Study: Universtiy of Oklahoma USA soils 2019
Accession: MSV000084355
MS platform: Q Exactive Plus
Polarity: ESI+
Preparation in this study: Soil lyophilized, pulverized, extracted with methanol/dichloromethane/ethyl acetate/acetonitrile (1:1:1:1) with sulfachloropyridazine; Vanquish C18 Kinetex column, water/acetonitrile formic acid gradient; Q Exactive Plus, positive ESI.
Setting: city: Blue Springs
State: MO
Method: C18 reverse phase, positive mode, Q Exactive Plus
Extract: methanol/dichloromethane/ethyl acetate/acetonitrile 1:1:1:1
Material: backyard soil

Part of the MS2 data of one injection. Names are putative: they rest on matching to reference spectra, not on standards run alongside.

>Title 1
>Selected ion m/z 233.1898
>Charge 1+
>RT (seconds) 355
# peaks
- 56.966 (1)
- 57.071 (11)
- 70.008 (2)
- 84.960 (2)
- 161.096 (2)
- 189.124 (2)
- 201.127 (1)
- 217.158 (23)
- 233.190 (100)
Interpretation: Ion C16H25O+, likely [M+H]+ of C16H24O; structure open. Confidence 0.91.
Possible structures for C16H24O [M+H]+ (probability): 0.08 1-(3,5-ditert-butylphenyl)ethanone, CC(=O)c1cc(C(C)(C)C)cc(C(C)(C)C)c1; 0.08 2,6-ditert-butyl-4-ethenylphenol, C=Cc1cc(C(C)(C)C)c(O)c(C(C)(C)C)c1; 0.84 none of these
Fragment ions: 233.190 = C16H25O+ (precursor); 217.158 = C15H21O+ (loss of CH4); 161.096 = C11H13O+ (loss of C5H12); 57.071 = C4H9+

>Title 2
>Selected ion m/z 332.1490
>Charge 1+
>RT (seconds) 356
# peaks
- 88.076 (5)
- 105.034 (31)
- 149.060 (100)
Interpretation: Diethylene glycol dibenzoate, O=C(OCCOCCOC(=O)c1ccccc1)c1ccccc1; C18H18O5, [M+NH4]+. No standard was run. Confidence 0.92.
Possible structures for C18H18O5 [M+NH4]+ (probability): 0.92 Diethylene glycol dibenzoate, O=C(OCCOCCOC(=O)c1ccccc1)c1ccccc1; 0.08 none of these
Fragment ions: 149.060 = C9H9O2+ (*CCOC(=O)c1ccccc1); 105.034 = C7H5O+ benzoyl

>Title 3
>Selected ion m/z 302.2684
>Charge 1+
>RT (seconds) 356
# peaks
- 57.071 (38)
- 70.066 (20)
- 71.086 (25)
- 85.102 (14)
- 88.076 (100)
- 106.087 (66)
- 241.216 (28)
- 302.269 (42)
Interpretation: Ion C17H36NO3+, likely [M+H]+ of C17H35NO3; structure open. Confidence 0.97.
Possible structures for C17H35NO3 [M+H]+ (probability): 0.16 N,N-bis(2-hydroxyethyl)tridecanamide, CCCCCCCCCCCCC(=O)N(CCO)CCO; 0.84 none of these
Fragment ions: 302.269 = C17H36NO3+ (precursor); 241.216 = C15H29O2+ (loss of C2H7NO); 106.087 = C4H12NO2+; 88.076 = C4H10NO+; 85.102 = C6H13+; 71.086 = C5H11+; 70.066 = C4H8N+; 57.071 = C4H9+

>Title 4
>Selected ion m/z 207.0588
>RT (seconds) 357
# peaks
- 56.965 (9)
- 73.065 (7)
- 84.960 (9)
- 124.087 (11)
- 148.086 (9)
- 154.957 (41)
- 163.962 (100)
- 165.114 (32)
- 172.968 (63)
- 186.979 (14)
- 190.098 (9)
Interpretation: No confident match or formula.

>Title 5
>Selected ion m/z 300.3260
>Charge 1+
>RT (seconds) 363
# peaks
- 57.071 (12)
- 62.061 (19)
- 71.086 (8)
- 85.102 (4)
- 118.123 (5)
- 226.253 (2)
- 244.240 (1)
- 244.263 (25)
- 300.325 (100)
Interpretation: Ion C19H42NO+, likely [M+H]+ of C19H41NO; structure open. Likely class: Organonitrogen compounds. Confidence 0.95.
Fragment ions: 300.325 = C19H42NO+ (precursor); 244.263 = C15H34NO+ (loss of C4H8); 226.253 = C15H32N+ (loss of C4H10O); 118.123 = C6H16NO+; 85.102 = C6H13+; 71.086 = C5H11+; 62.061 = C2H8NO+; 57.071 = C4H9+

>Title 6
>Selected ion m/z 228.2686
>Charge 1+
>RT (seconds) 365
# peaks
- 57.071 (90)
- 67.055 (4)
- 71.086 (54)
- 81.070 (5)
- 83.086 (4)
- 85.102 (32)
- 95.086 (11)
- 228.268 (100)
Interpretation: The ion is C15H34N+. Confidence 1.00.
Fragment ions: 228.268 = C15H34N+ (precursor); 85.102 = C6H13+; 83.086 = C6H11+; 71.086 = C5H11+; 57.071 = C4H9+

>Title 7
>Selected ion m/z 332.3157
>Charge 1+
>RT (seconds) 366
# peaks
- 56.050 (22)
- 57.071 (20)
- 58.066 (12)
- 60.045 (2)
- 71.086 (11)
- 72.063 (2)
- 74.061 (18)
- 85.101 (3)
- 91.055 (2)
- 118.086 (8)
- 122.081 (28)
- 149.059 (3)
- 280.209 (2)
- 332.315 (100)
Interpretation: The ion is C19H42NO3+. Confidence 0.95.
Possible structures for C19H42NO3 [M]+ (probability): 0.15 CCCCCCCCCCCCCCC[N+](O)(CCO)CCO (in silico); 0.85 none of these
Fragment ions: 332.315 = C19H42NO3+ (precursor); 122.081 = C4H12NO3+; 118.086 = C5H12NO2+; 91.055 = C7H7+; 85.101 = C6H13+; 74.061 = C3H8NO+; 71.086 = C5H11+; 60.045 = C2H6NO+; 58.066 = C3H8N+; 57.071 = C4H9+; 56.050 = C3H6N+

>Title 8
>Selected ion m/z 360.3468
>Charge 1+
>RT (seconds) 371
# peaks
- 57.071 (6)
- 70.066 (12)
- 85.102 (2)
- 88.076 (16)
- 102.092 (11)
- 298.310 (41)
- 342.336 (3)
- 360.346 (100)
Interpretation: Ion C21H46NO3+, likely [M+H]+ of C21H45NO3; structure open. Confidence 0.99.
Possible structures for C21H45NO3 [M+H]+ (probability): 0.22 CCCCCCCCCCCCCCCN(CCO)CCOCCO (in silico); 0.78 none of these
Fragment ions: 360.346 = C21H46NO3+ (precursor); 342.336 = C21H44NO2+ (loss of H2O); 298.310 = C19H40NO+ (loss of C2H6O2); 102.092 = C5H12NO+; 88.076 = C4H10NO+; 85.102 = C6H13+; 70.066 = C4H8N+; 57.071 = C4H9+

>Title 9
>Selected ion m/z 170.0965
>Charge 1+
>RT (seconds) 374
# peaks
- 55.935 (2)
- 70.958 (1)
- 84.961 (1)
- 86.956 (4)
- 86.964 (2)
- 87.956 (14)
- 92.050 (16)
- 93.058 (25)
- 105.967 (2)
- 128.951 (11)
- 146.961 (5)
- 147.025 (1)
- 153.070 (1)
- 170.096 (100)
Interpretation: The ion is C12H12N+. Likely class: Benzene and substituted derivatives. Confidence 1.00.
Fragment ions: 170.096 = C12H12N+ (precursor); 153.070 = C12H9+ (loss of NH3); 93.058 = C6H7N+•; 92.050 = C6H6N+ (loss of C6H6)

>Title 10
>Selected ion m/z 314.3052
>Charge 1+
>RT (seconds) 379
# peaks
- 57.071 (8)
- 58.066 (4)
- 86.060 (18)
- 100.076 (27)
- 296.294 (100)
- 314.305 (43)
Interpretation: Ion C19H40NO2+, likely [M+H]+ of C19H39NO2; structure open. Confidence 0.88.
Fragment ions: 314.305 = C19H40NO2+ (precursor); 296.294 = C19H38NO+ (loss of H2O); 100.076 = C5H10NO+; 86.060 = C4H8NO+; 58.066 = C3H8N+; 57.071 = C4H9+

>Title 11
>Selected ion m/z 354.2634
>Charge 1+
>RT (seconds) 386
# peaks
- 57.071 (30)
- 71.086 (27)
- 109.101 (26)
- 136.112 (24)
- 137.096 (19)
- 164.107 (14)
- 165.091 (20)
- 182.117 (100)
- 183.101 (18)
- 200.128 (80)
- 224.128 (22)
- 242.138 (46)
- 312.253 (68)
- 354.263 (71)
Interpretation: The ion is C20H36NO4+. Confidence 1.00.
Fragment ions: 354.263 = C20H36NO4+ (precursor); 312.253 = C18H34NO3+ (loss of C2H2O); 242.138 = C12H20NO4+; 224.128 = C12H18NO3+; 200.128 = C10H18NO3+; 183.101 = C10H15O3+; 182.117 = C10H16NO2+; 165.091 = C10H13O2+; 164.107 = C10H14NO+; 137.096 = C9H13O+; 136.112 = C9H14N+; 109.101 = C8H13+; 71.086 = C5H11+; 57.071 = C4H9+

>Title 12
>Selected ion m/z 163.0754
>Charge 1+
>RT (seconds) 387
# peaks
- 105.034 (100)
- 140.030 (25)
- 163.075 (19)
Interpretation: The ion is C10H11O2+. Confidence 0.94.
Possible structures (probability): 0.05 3-hydroxypropyl benzoate, O=C(OCCCO)c1ccccc1 as [M+H-H2O]+; 0.05 Benzoylacetone, CC(=O)CC(=O)c1ccccc1 as [M+H]+; 0.04 Allyl benzoate, C=CCOC(=O)c1ccccc1 as [M+H]+; 0.86 none of these
Fragment ions: 163.075 = C10H11O2+ (precursor); 105.034 = C7H5O+ (loss of C3H6O)

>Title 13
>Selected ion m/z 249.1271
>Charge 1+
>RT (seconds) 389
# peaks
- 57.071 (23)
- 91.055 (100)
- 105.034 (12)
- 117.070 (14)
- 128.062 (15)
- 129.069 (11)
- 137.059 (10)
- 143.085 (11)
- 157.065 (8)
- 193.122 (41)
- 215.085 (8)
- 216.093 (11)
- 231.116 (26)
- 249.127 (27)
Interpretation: Ion C18H17O+, likely [M+H]+ of C18H16O; structure open. Confidence 0.97.
Possible structures for C18H16O [M+H]+ (probability): 0.08 1,6-diphenylhexa-3,5-dien-2-one, O=C(C=CC=Cc1ccccc1)Cc1ccccc1; 0.08 2-benzylidene-5-phenylpent-4-enal, O=CC(=Cc1ccccc1)CC=Cc1ccccc1; 0.04 6-benzylidene-8,9-dihydro-7H-benzo[7]annulen-5-one, O=C1C(=Cc2ccccc2)CCCc2ccccc21; 0.03 2-methyl-1,5-diphenylpenta-1,4-dien-3-one, CC(=Cc1ccccc1)C(=O)C=Cc1ccccc1; 0.77 none of these
Fragment ions: 249.127 = C18H17O+ (precursor); 231.116 = C18H15+ (loss of H2O); 216.093 = C17H12+•; 215.085 = C17H11+ (loss of CH6O); 157.065 = C11H9O+ (loss of C7H8); 143.085 = C11H11+; 129.069 = C10H9+; 128.062 = C10H8+•; 117.070 = C9H9+; 105.034 = C7H5O+; 91.055 = C7H7+; 57.071 = C4H9+

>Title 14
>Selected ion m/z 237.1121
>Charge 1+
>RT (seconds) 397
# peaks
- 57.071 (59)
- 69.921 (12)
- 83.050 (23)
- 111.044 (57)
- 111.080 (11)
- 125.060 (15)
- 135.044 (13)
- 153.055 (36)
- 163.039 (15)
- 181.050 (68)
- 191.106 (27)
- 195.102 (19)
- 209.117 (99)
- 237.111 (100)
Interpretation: The ion is C13H17O4+. Confidence 0.99.
Fragment ions: 237.111 = C13H17O4+ (precursor); 209.117 = C12H17O3+ (loss of CO); 195.102 = C11H15O3+ (loss of C2H2O); 191.106 = C12H15O2+ (loss of CH2O2); 181.050 = C9H9O4+ (loss of C4H8); 163.039 = C9H7O3+ (loss of C4H10O); 153.055 = C8H9O3+ (loss of C5H8O); 135.044 = C8H7O2+; 125.060 = C7H9O2+; 111.080 = C7H11O+; 111.044 = C6H7O2+; 83.050 = C5H7O+; 57.071 = C4H9+

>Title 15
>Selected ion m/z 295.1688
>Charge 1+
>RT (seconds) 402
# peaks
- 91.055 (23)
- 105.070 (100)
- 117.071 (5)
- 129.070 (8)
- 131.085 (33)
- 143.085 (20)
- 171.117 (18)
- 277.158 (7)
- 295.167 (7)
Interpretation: The ion is C20H23O2+. Confidence 1.00.
Fragment ions: 295.167 = C20H23O2+ (precursor); 277.158 = C20H21O+ (loss of H2O); 171.117 = C13H15+; 143.085 = C11H11+; 131.085 = C10H11+; 129.070 = C10H9+; 117.071 = C9H9+; 105.070 = C8H9+; 91.055 = C7H7+

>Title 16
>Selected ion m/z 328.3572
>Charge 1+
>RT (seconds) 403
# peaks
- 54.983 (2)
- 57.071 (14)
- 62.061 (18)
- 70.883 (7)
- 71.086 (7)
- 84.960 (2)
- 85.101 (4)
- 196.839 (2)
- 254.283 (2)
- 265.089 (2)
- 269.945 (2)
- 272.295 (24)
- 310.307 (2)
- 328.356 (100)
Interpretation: Ion C21H46NO+, likely [M+H]+ of C21H45NO; structure open. Confidence 0.92.
Fragment ions: 328.356 = C21H46NO+ (precursor); 272.295 = C17H38NO+ (loss of C4H8); 85.101 = C6H13+; 71.086 = C5H11+; 62.061 = C2H8NO+; 57.071 = C4H9+

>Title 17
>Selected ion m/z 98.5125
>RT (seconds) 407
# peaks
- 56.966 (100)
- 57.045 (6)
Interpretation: No annotation.

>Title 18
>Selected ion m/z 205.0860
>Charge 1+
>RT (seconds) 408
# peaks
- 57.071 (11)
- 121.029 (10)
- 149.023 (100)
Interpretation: Ion C12H13O3+, likely [M+H]+ of C12H12O3; structure open. Confidence 1.00.
Possible structures for C12H14O4 [M+H-H2O]+ (probability): 0.16 Monobutyl phthalate, CCCCOC(=O)c1ccccc1C(=O)O; 0.84 none of these
Fragment ions: 149.023 = C8H5O3+ (loss of C4H8); 121.029 = C7H5O2+ (loss of C5H8O); 57.071 = C4H9+

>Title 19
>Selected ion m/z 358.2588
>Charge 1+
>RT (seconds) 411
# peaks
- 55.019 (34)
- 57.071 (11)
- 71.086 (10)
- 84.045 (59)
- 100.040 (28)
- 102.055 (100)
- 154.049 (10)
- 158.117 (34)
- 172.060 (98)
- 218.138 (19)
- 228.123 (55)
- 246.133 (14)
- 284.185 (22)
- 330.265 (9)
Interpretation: Ion C19H36NO5+, likely [M+H]+ of C19H35NO5; structure open. Likely class: Carboxylic acids and derivatives. Confidence 0.92.
Fragment ions: 330.265 = C18H36NO4+ (loss of CO); 284.185 = C15H26NO4+ (loss of C4H10O); 246.133 = C11H20NO5+; 228.123 = C11H18NO4+; 218.138 = C10H20NO4+; 172.060 = C7H10NO4+; 158.117 = C8H16NO2+; 154.049 = C7H8NO3+; 102.055 = C4H8NO2+; 100.040 = C4H6NO2+; 84.045 = C4H6NO+; 71.086 = C5H11+; 57.071 = C4H9+; 55.019 = C3H3O+

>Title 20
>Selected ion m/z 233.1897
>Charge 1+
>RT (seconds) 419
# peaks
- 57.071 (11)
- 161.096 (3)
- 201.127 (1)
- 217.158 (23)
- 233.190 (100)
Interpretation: Ion C16H25O+, likely [M+H]+ of C16H24O; structure open. Confidence 0.92.
Possible structures for C16H24O [M+H]+ (probability): 0.08 1-(3,5-ditert-butylphenyl)ethanone, CC(=O)c1cc(C(C)(C)C)cc(C(C)(C)C)c1; 0.08 2,6-ditert-butyl-4-ethenylphenol, C=Cc1cc(C(C)(C)C)c(O)c(C(C)(C)C)c1; 0.84 none of these
Fragment ions: 233.190 = C16H25O+ (precursor); 217.158 = C15H21O+ (loss of CH4); 161.096 = C11H13O+ (loss of C5H12); 57.071 = C4H9+

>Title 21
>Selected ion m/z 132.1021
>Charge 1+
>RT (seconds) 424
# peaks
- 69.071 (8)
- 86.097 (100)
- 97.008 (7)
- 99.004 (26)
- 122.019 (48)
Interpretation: Ion C6H14NO2+, likely [M+H]+ of C6H13NO2; structure open. Likely class: Carboxylic acids and derivatives. Confidence 0.99.
Possible structures for C6H13NO2 [M+H]+ (probability): 0.30 Leucine, CC(C)CC(N)C(=O)O; 0.13 Isoleucine, CCC(C)C(N)C(=O)O; 0.03 Norleucine, CCCCC(N)C(=O)O; 0.54 none of these
Fragment ions: 86.097 = C5H12N+ (loss of CH2O2); 69.071 = C5H9+ (loss of CH5NO2)

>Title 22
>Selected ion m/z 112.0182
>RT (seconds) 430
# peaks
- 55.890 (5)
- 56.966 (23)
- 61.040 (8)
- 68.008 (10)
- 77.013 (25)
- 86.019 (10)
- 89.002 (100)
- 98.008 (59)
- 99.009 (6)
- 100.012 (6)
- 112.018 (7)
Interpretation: No confident match or formula.

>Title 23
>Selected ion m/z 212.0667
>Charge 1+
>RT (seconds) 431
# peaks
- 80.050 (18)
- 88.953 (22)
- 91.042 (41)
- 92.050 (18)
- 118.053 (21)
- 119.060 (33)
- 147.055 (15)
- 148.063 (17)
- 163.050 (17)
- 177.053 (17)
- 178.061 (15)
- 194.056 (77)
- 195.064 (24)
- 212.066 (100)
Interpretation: Ion C8H10N3O4+, likely [M+H]+ of C8H9N3O4; structure open. Confidence 0.96.
Possible structures for C8H9N3O4 [M+H]+ (probability): 0.08 N,4-dimethyl-2,6-dinitroaniline, CNc1c([N+](=O)[O-])cc(C)cc1[N+](=O)[O-]; 0.05 Pendimethalin-N-dealkylation, Cc1cc([N+](=O)[O-])c(N)c([N+](=O)[O-])c1C; 0.04 3,5-dimethyl-2,6-dinitroaniline, Cc1cc(C)c([N+](=O)[O-])c(N)c1[N+](=O)[O-]; 0.83 none of these
Fragment ions: 212.066 = C8H10N3O4+ (precursor); 195.064 = C8H9N3O3+•; 194.056 = C8H8N3O3+ (loss of H2O); 177.053 = C8H7N3O2+•; 119.060 = C7H7N2+ (loss of CH3NO4); 118.053 = C7H6N2+•; 92.050 = C6H6N+; 91.042 = C6H5N+•; 80.050 = C5H6N+

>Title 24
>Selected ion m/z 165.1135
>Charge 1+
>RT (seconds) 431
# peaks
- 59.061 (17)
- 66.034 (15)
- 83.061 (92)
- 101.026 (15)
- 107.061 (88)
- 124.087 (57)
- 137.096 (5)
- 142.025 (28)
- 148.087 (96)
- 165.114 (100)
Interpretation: The ion is C8H13N4+. Confidence 1.00.
Fragment ions: 165.114 = C8H13N4+ (precursor); 148.087 = C8H10N3+ (loss of NH3); 124.087 = C6H10N3+ (loss of C2H3N); 107.061 = C6H7N2+ (loss of C2H6N2); 83.061 = C4H7N2+ (loss of C4H6N2); 66.034 = C4H4N+ (loss of C4H9N3); 59.061 = C2H7N2+

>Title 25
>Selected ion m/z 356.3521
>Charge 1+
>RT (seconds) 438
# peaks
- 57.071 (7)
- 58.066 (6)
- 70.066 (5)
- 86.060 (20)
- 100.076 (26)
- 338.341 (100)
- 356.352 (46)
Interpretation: Ion C22H46NO2+, likely [M+H]+ of C22H45NO2; structure open. Confidence 0.98.
Fragment ions: 356.352 = C22H46NO2+ (precursor); 338.341 = C22H44NO+ (loss of H2O); 100.076 = C5H10NO+; 86.060 = C4H8NO+; 70.066 = C4H8N+; 58.066 = C3H8N+; 57.071 = C4H9+

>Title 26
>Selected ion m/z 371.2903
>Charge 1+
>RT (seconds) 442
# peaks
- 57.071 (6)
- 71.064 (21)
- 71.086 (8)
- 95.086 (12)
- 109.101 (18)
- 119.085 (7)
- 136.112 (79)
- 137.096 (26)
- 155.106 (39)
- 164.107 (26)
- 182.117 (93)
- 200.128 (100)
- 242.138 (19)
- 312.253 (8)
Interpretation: The ion is C20H39N2O4+. Confidence 1.00.
Fragment ions: 312.253 = C18H34NO3+ (loss of C2H5NO); 242.138 = C12H20NO4+; 200.128 = C10H18NO3+; 182.117 = C10H16NO2+; 164.107 = C10H14NO+; 155.106 = C9H15O2+; 137.096 = C9H13O+; 136.112 = C9H14N+; 119.085 = C9H11+; 109.101 = C8H13+; 95.086 = C7H11+; 71.086 = C5H11+; 57.071 = C4H9+

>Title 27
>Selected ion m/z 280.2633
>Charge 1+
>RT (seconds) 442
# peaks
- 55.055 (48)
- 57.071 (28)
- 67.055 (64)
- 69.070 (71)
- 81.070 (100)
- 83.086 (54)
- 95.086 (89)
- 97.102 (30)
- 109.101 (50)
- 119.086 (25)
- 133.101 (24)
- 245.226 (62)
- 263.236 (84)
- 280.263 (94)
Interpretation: The ion is C18H34NO+. Likely class: Fatty Acyls. Confidence 1.00.
Fragment ions: 280.263 = C18H34NO+ (precursor); 263.236 = C18H31O+ (loss of NH3); 245.226 = C18H29+ (loss of H2O + NH3); 133.101 = C10H13+; 119.086 = C9H11+; 109.101 = C8H13+; 97.102 = C7H13+; 95.086 = C7H11+; 83.086 = C6H11+; 81.070 = C6H9+; 69.070 = C5H9+; 67.055 = C5H7+; 57.071 = C4H9+; 55.055 = C4H7+

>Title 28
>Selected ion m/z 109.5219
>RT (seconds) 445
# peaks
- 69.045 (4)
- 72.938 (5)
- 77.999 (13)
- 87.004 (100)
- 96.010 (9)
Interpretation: No confident match or formula.

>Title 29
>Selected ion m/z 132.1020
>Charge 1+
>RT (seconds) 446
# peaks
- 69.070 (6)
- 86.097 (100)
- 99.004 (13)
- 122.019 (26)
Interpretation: Ion C6H14NO2+, likely [M+H]+ of C6H13NO2; structure open. Confidence 0.98.
Possible structures for C6H13NO2 [M+H]+ (probability): 0.30 Leucine, CC(C)CC(N)C(=O)O; 0.13 Isoleucine, CCC(C)C(N)C(=O)O; 0.03 Norleucine, CCCCC(N)C(=O)O; 0.54 none of these
Fragment ions: 86.097 = C5H12N+ (loss of CH2O2); 69.070 = C5H9+ (loss of CH5NO2)

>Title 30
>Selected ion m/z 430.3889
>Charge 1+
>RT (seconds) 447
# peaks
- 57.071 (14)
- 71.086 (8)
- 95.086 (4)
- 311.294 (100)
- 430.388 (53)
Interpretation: The ion is C25H52NO4+. Confidence 0.93.
Possible structures for C25H52NO4 [M]+ (probability): 0.36 bis(2-hydroxyethyl)-methyl-(2-octadecanoyloxyethyl)azanium, CCCCCCCCCCCCCCCCCC(=O)OCC[N+](C)(CCO)CCO; 0.64 none of these
Fragment ions: 430.388 = C25H52NO4+ (precursor); 311.294 = C20H39O2+; 95.086 = C7H11+; 71.086 = C5H11+; 57.071 = C4H9+

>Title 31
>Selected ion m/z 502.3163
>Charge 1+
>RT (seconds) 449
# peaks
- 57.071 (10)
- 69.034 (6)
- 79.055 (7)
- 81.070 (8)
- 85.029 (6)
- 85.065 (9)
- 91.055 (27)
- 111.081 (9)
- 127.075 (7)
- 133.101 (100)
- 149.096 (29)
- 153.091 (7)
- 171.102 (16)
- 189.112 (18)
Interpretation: Level 3: C29H40O6 | [M+NH4]+ | CCCc1ccc(C2OC(C(O)CO)C3OC(c4ccc(CCC)cc4)OC(CCC)C3O2)cc1 or isomer.
Fragment ions: 189.112 = C9H17O4+; 171.102 = C9H15O3+; 153.091 = C9H13O2+; 149.096 = C10H13O+; 133.101 = C10H13+; 91.055 = C7H7+; 85.065 = C5H9O+; 79.055 = C6H7+

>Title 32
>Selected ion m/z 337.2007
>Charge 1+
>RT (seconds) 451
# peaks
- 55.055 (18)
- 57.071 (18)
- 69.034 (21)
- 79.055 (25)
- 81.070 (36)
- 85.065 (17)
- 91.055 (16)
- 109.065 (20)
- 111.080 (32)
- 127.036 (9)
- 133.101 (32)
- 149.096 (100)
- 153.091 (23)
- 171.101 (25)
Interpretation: Ion C19H29O5+, likely [M+H]+ of C19H28O5; structure open. Confidence 0.91.
Fragment ions: 171.101 = C9H15O3+; 153.091 = C9H13O2+; 149.096 = C10H13O+; 133.101 = C10H13+; 111.080 = C7H11O+; 109.065 = C7H9O+; 91.055 = C7H7+; 85.065 = C5H9O+; 81.070 = C6H9+; 79.055 = C6H7+; 69.034 = C4H5O+; 57.071 = C4H9+; 55.055 = C4H7+

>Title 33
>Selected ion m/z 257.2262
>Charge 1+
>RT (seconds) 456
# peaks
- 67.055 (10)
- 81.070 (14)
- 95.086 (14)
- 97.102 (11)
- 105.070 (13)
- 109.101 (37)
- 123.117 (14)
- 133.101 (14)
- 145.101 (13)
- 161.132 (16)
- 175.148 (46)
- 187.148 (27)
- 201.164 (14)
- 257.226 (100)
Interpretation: The ion is C19H29+. Confidence 1.00.
Fragment ions: 257.226 = C19H29+ (precursor); 201.164 = C15H21+ (loss of C4H8); 187.148 = C14H19+ (loss of C5H10); 175.148 = C13H19+ (loss of C6H10); 161.132 = C12H17+ (loss of C7H12); 145.101 = C11H13+; 133.101 = C10H13+; 123.117 = C9H15+; 109.101 = C8H13+; 105.070 = C8H9+; 97.102 = C7H13+; 95.086 = C7H11+; 81.070 = C6H9+; 67.055 = C5H7+
